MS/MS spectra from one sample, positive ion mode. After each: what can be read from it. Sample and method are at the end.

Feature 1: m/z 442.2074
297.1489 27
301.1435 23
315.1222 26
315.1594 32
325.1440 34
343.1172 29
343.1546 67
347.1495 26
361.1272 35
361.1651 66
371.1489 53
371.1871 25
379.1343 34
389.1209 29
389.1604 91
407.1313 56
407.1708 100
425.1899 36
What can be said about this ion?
Composition C21H32NO9+; not identified further. Estimated probability 0.99. Elutes at 5.1 min.
Peak assignments: 297.1489 = C19H21O3+ | 301.1435 = C18H21O4+ | 315.1222 = C18H19O5+ | 315.1594 = C19H23O4+ | 325.1440 = C20H21O4+ | 343.1172 = C19H19O6+ | 343.1546 = C20H23O5+ | 347.1495 = C19H23O6+ | 361.1651 = C20H25O6+ | 371.1489 = C21H23O6+ | 389.1604 = C21H25O7+ | 407.1708 = C21H27O8+

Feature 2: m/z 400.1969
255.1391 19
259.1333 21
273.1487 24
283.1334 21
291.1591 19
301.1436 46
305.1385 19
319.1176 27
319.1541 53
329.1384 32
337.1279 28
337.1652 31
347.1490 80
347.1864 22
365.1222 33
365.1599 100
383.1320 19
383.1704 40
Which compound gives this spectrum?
Ion C19H30NO8+, likely [M+NH4]+ of C19H26O8; structure open. Estimated probability 0.98. Elutes at 5.1 min.
Peak assignments: 255.1391 = C17H19O2+ | 259.1333 = C16H19O3+ | 273.1487 = C17H21O3+ | 283.1334 = C18H19O3+ | 291.1591 = C17H23O4+ | 301.1436 = C18H21O4+ | 305.1385 = C17H21O5+ | 319.1176 = C17H19O6+ | 319.1541 = C18H23O5+ | 329.1384 = C19H21O5+ | 337.1279 = C17H21O7+ | 337.1652 = C18H25O6+ | 347.1490 = C19H23O6+ | 365.1599 = C19H25O7+ | 383.1704 = C19H27O8+

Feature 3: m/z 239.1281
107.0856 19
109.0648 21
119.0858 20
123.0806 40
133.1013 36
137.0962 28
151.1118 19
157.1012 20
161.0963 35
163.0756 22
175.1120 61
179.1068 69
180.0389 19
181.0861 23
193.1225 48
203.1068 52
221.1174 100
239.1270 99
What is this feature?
Level 3: related to the [M+H-H2O]+ ion of artemisinin, CC1CCC2C(C)C(=O)OC3OC4(C)CCC1C32OO4, with -C2H2 (-26.0157 Da). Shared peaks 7, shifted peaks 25. Ion formula C13H19O4+. The link is tentative. Elutes at 5.1 min.
Peak assignments: 107.0856 = C8H11+ | 109.0648 = C7H9O+ | 119.0858 = C9H11+ | 123.0806 = C8H11O+ | 133.1013 = C10H13+ | 137.0962 = C9H13O+ | 151.1118 = C10H15O+ | 157.1012 = C12H13+ | 161.0963 = C11H13O+ | 163.0756 = C10H11O2+ | 175.1120 = C12H15O+ | 179.1068 = C11H15O2+ | 181.0861 = C10H13O3+ | 193.1225 = C12H17O2+ | 203.1068 = C13H15O2+ | 221.1174 = C13H17O3+ | 239.1270 = precursor

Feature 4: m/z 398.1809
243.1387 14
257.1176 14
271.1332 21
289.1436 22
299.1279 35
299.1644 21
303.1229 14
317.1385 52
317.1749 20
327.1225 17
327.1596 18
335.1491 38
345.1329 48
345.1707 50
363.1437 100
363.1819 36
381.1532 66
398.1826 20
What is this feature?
Ion C19H28NO8+, likely [M+NH4]+ of C19H24O8; structure open. Estimated probability 0.97. Elutes at 5.2 min.
Peak assignments: 243.1387 = C16H19O2+ | 257.1176 = C16H17O3+ | 271.1332 = C17H19O3+ | 289.1436 = C17H21O4+ | 299.1279 = C18H19O4+ | 303.1229 = C17H19O5+ | 317.1385 = C18H21O5+ | 327.1225 = C19H19O5+ | 335.1491 = C18H23O6+ | 345.1329 = C19H21O6+ | 363.1437 = C19H23O7+ | 398.1826 = precursor

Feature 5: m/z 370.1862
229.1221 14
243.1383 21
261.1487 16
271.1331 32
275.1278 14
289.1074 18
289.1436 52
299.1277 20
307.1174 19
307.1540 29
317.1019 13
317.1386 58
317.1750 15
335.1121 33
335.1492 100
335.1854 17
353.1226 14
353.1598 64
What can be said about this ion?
Composition C18H28NO7+; not identified further. Estimated probability 1.00. Elutes at 5.2 min.
Peak assignments: 229.1221 = C15H17O2+ | 243.1383 = C16H19O2+ | 261.1487 = C16H21O3+ | 271.1331 = C17H19O3+ | 275.1278 = C16H19O4+ | 289.1074 = C16H17O5+ | 289.1436 = C17H21O4+ | 299.1277 = C18H19O4+ | 307.1174 = C16H19O6+ | 307.1540 = C17H23O5+ | 317.1386 = C18H21O5+ | 335.1492 = C18H23O6+ | 353.1598 = C18H25O7+

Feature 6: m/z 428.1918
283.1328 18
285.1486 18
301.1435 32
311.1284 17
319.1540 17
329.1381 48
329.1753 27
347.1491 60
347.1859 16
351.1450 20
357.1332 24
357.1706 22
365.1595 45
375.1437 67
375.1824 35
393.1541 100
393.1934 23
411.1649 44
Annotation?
Ion C20H30NO9+, likely [M+NH4]+ of C20H26O9; structure open. Estimated probability 0.96. Elutes at 5.2 min.
Peak assignments: 283.1328 = C18H19O3+ | 285.1486 = C18H21O3+ | 301.1435 = C18H21O4+ | 311.1284 = C19H19O4+ | 319.1540 = C18H23O5+ | 329.1381 = C19H21O5+ | 347.1491 = C19H23O6+ | 351.1450 = C18H23O7+ | 357.1332 = C20H21O6+ | 365.1595 = C19H25O7+ | 375.1437 = C20H23O7+ | 393.1541 = C20H25O8+ | 411.1649 = C20H27O9+

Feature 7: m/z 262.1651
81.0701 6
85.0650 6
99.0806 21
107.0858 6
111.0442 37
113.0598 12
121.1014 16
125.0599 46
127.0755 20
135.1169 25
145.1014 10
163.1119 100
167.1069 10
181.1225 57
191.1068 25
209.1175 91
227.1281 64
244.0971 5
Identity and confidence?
Ion C12H24NO5+, likely [M+NH4]+ of C12H20O5; structure open. Estimated probability 0.99. Elutes at 5.2 min.
Peak assignments: 81.0701 = C6H9+ | 85.0650 = C5H9O+ | 99.0806 = C6H11O+ | 107.0858 = C8H11+ | 111.0442 = C6H7O2+ | 113.0598 = C6H9O2+ | 121.1014 = C9H13+ | 125.0599 = C7H9O2+ | 127.0755 = C7H11O2+ | 135.1169 = C10H15+ | 145.1014 = C11H13+ | 163.1119 = C11H15O+ | 167.1069 = C10H15O2+ | 181.1225 = C11H17O2+ | 191.1068 = C12H15O2+ | 209.1175 = C12H17O3+ | 227.1281 = C12H19O4+

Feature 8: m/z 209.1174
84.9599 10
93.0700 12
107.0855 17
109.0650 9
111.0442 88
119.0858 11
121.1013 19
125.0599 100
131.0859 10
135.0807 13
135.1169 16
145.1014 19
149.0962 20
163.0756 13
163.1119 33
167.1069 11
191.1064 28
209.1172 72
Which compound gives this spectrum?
Composition C12H17O3+; not identified further. Estimated probability 1.00. Elutes at 5.2 min.
Peak assignments: 93.0700 = C7H9+ | 107.0855 = C8H11+ | 109.0650 = C7H9O+ | 111.0442 = C6H7O2+ | 119.0858 = C9H11+ | 121.1013 = C9H13+ | 125.0599 = C7H9O2+ | 131.0859 = C10H11+ | 135.0807 = C9H11O+ | 135.1169 = C10H15+ | 145.1014 = C11H13+ | 149.0962 = C10H13O+ | 163.0756 = C10H11O2+ | 163.1119 = C11H15O+ | 167.1069 = C10H15O2+ | 191.1064 = C12H15O2+ | 209.1172 = precursor

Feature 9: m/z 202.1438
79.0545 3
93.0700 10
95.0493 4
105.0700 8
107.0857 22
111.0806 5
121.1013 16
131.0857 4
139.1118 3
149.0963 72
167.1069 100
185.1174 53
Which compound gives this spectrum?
Ion C10H20NO3+, likely [M+NH4]+ of C10H16O3; structure open. Class: Lactones. Estimated probability 0.98. Elutes at 5.2 min.
Peak assignments: 93.0700 = C7H9+ | 105.0700 = C8H9+ | 107.0857 = C8H11+ | 111.0806 = C7H11O+ | 121.1013 = C9H13+ | 149.0963 = C10H13O+ | 167.1069 = C10H15O2+ | 185.1174 = C10H17O3+
Structure candidates for C10H16O3 [M+NH4]+, most likely first: 17% CC(=O)CCCCC1CCC(=O)O1 (in silico) | 3% CC(=O)CCC1CC(=O)OC1(C)C | 3% 6,6-dimethyl-5-(2-oxopropyl)oxan-2-one, CC(=O)CC1CCC(=O)OC1(C)C | 77% none of these

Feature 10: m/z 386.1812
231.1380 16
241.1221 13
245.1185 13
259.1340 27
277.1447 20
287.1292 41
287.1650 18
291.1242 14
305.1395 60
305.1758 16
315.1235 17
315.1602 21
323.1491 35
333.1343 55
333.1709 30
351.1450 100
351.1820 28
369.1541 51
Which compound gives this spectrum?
Ion C18H28NO8+, likely [M+NH4]+ of C18H24O8; structure open. Estimated probability 0.97. Elutes at 5.2 min.
Peak assignments: 231.1380 = C15H19O2+ | 241.1221 = C16H17O2+ | 245.1185 = C15H17O3+ | 259.1340 = C16H19O3+ | 277.1447 = C16H21O4+ | 305.1395 = C17H21O5+ | 315.1235 = C18H19O5+ | 323.1491 = C17H23O6+ | 333.1343 = C18H21O6+ | 351.1450 = C18H23O7+ | 369.1541 = C18H25O8+

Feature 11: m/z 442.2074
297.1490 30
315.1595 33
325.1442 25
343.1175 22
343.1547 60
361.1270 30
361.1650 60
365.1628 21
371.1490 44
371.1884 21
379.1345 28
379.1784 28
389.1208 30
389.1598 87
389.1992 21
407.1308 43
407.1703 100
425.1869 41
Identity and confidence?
Ion C21H32NO9+, likely [M+NH4]+ of C21H28O9; structure open. Estimated probability 0.98. Elutes at 5.2 min.
Peak assignments: 297.1490 = C19H21O3+ | 315.1595 = C19H23O4+ | 325.1442 = C20H21O4+ | 343.1175 = C19H19O6+ | 343.1547 = C20H23O5+ | 361.1650 = C20H25O6+ | 371.1490 = C21H23O6+ | 389.1598 = C21H25O7+ | 407.1703 = C21H27O8+

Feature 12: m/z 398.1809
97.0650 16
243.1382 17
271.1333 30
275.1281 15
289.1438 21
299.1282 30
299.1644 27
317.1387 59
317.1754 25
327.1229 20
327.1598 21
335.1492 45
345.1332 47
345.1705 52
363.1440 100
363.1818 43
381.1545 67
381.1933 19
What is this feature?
Ion C19H28NO8+, likely [M+NH4]+ of C19H24O8; structure open. Estimated probability 0.97. Elutes at 5.3 min.
Peak assignments: 97.0650 = C6H9O+ | 243.1382 = C16H19O2+ | 271.1333 = C17H19O3+ | 275.1281 = C16H19O4+ | 289.1438 = C17H21O4+ | 299.1282 = C18H19O4+ | 317.1387 = C18H21O5+ | 327.1229 = C19H19O5+ | 335.1492 = C18H23O6+ | 345.1332 = C19H21O6+ | 363.1440 = C19H23O7+ | 381.1545 = C19H25O8+

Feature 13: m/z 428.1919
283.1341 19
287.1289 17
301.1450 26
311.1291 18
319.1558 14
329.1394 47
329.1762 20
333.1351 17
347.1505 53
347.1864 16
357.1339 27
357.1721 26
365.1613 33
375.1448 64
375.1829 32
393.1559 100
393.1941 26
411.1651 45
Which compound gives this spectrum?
Ion C20H30NO9+, likely [M+NH4]+ of C20H26O9; structure open. Estimated probability 0.95. Elutes at 5.3 min.
Peak assignments: 283.1341 = C18H19O3+ | 287.1289 = C17H19O4+ | 311.1291 = C19H19O4+ | 329.1394 = C19H21O5+ | 357.1339 = C20H21O6+ | 375.1448 = C20H23O7+ | 393.1559 = C20H25O8+ | 411.1651 = C20H27O9+

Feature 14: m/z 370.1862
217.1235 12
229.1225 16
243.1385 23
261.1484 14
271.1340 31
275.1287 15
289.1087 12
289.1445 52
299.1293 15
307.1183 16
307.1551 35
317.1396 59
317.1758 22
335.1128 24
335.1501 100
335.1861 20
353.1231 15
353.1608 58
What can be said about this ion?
Ion C18H28NO7+, likely [M+NH4]+ of C18H24O7; structure open. Estimated probability 0.99. Elutes at 5.3 min.
Peak assignments: 217.1235 = C14H17O2+ | 229.1225 = C15H17O2+ | 243.1385 = C16H19O2+ | 261.1484 = C16H21O3+ | 271.1340 = C17H19O3+ | 275.1287 = C16H19O4+ | 289.1445 = C17H21O4+ | 307.1183 = C16H19O6+ | 307.1551 = C17H23O5+ | 317.1396 = C18H21O5+ | 335.1501 = C18H23O6+ | 353.1608 = C18H25O7+

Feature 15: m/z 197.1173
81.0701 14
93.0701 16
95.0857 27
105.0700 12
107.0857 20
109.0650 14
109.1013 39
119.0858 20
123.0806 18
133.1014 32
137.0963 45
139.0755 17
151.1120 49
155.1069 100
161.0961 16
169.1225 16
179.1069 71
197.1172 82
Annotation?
Composition C11H17O3+; not identified further. Estimated probability 1.00. Elutes at 5.3 min.
Peak assignments: 81.0701 = C6H9+ | 93.0701 = C7H9+ | 95.0857 = C7H11+ | 105.0700 = C8H9+ | 107.0857 = C8H11+ | 109.0650 = C7H9O+ | 109.1013 = C8H13+ | 119.0858 = C9H11+ | 123.0806 = C8H11O+ | 133.1014 = C10H13+ | 137.0963 = C9H13O+ | 139.0755 = C8H11O2+ | 151.1120 = C10H15O+ | 155.1069 = C9H15O2+ | 161.0961 = C11H13O+ | 169.1225 = C10H17O2+ | 179.1069 = C11H15O2+ | 197.1172 = precursor

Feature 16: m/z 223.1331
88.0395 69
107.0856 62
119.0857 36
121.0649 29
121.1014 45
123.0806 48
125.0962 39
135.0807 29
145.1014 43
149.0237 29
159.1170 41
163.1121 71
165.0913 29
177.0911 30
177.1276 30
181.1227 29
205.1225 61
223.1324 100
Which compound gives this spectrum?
Composition C13H19O3+; not identified further. Estimated probability 1.00. Elutes at 5.3 min.
Peak assignments: 107.0856 = C8H11+ | 119.0857 = C9H11+ | 121.0649 = C8H9O+ | 121.1014 = C9H13+ | 123.0806 = C8H11O+ | 125.0962 = C8H13O+ | 135.0807 = C9H11O+ | 145.1014 = C11H13+ | 159.1170 = C12H15+ | 163.1121 = C11H15O+ | 165.0913 = C10H13O2+ | 177.0911 = C11H13O2+ | 177.1276 = C12H17O+ | 181.1227 = C11H17O2+ | 205.1225 = C13H17O2+ | 223.1324 = precursor

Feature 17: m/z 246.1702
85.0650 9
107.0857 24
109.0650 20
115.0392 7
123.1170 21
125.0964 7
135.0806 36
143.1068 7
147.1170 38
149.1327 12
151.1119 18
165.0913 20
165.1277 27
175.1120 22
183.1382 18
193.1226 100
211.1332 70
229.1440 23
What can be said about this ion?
Ion C12H24NO4+, likely [M+NH4]+ of C12H20O4; structure open. Estimated probability 0.97. Elutes at 5.3 min.
Peak assignments: 85.0650 = C5H9O+ | 107.0857 = C8H11+ | 109.0650 = C7H9O+ | 115.0392 = C5H7O3+ | 123.1170 = C9H15+ | 125.0964 = C8H13O+ | 135.0806 = C9H11O+ | 143.1068 = C8H15O2+ | 147.1170 = C11H15+ | 149.1327 = C11H17+ | 151.1119 = C10H15O+ | 165.0913 = C10H13O2+ | 165.1277 = C11H17O+ | 175.1120 = C12H15O+ | 183.1382 = C11H19O2+ | 193.1226 = C12H17O2+ | 211.1332 = C12H19O3+ | 229.1440 = C12H21O4+
Structure candidates for C12H20O4 [M+NH4]+, most likely first: 15% 4-hydroxy-3,5-dimethyl-6-[(2S)-4-oxopentan-2-yl]oxan-2-one, CC(=O)CC(C)C1OC(=O)C(C)C(O)C1C | 85% none of these

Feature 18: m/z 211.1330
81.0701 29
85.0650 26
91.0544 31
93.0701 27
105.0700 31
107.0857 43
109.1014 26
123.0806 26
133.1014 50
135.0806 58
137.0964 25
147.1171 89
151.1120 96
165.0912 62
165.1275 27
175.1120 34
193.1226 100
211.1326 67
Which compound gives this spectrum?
Composition C12H19O3+; not identified further. Estimated probability 1.00. Elutes at 5.3 min.
Peak assignments: 81.0701 = C6H9+ | 85.0650 = C5H9O+ | 91.0544 = C7H7+ | 93.0701 = C7H9+ | 105.0700 = C8H9+ | 107.0857 = C8H11+ | 109.1014 = C8H13+ | 123.0806 = C8H11O+ | 133.1014 = C10H13+ | 135.0806 = C9H11O+ | 137.0964 = C9H13O+ | 147.1171 = C11H15+ | 151.1120 = C10H15O+ | 165.0912 = C10H13O2+ | 165.1275 = C11H17O+ | 175.1120 = C12H15O+ | 193.1226 = C12H17O2+ | 211.1326 = precursor

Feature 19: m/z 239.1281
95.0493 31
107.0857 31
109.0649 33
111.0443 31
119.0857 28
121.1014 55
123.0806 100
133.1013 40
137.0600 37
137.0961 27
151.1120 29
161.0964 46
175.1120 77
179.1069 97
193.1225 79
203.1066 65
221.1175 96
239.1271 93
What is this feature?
Composition C13H19O4+; not identified further. Estimated probability 1.00. Elutes at 5.3 min.
Peak assignments: 95.0493 = C6H7O+ | 107.0857 = C8H11+ | 109.0649 = C7H9O+ | 111.0443 = C6H7O2+ | 119.0857 = C9H11+ | 121.1014 = C9H13+ | 123.0806 = C8H11O+ | 133.1013 = C10H13+ | 137.0600 = C8H9O2+ | 137.0961 = C9H13O+ | 151.1120 = C10H15O+ | 161.0964 = C11H13O+ | 175.1120 = C12H15O+ | 179.1069 = C11H15O2+ | 193.1225 = C12H17O2+ | 203.1066 = C13H15O2+ | 221.1175 = C13H17O3+ | 239.1271 = precursor

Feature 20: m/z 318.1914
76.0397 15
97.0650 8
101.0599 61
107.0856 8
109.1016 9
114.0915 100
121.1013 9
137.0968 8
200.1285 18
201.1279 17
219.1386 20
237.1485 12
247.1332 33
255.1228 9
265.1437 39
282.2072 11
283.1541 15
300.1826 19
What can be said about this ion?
Composition C15H28NO6+; not identified further. Estimated probability 1.00. Elutes at 5.4 min.
Peak assignments: 97.0650 = C6H9O+ | 101.0599 = C5H9O2+ | 107.0856 = C8H11+ | 109.1016 = C8H13+ | 121.1013 = C9H13+ | 137.0968 = C9H13O+ | 200.1285 = C10H18NO3+ | 201.1279 = C14H17O+ | 219.1386 = C14H19O2+ | 237.1485 = C14H21O3+ | 247.1332 = C15H19O3+ | 255.1228 = C13H19O5+ | 265.1437 = C15H21O4+ | 283.1541 = C15H23O5+

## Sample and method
Source given for the study: environmental samples
Acquired on: Q Exactive
Extract: solid phase extraction (PPL)
Material: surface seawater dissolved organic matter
Setting: pier surface seawater
Study: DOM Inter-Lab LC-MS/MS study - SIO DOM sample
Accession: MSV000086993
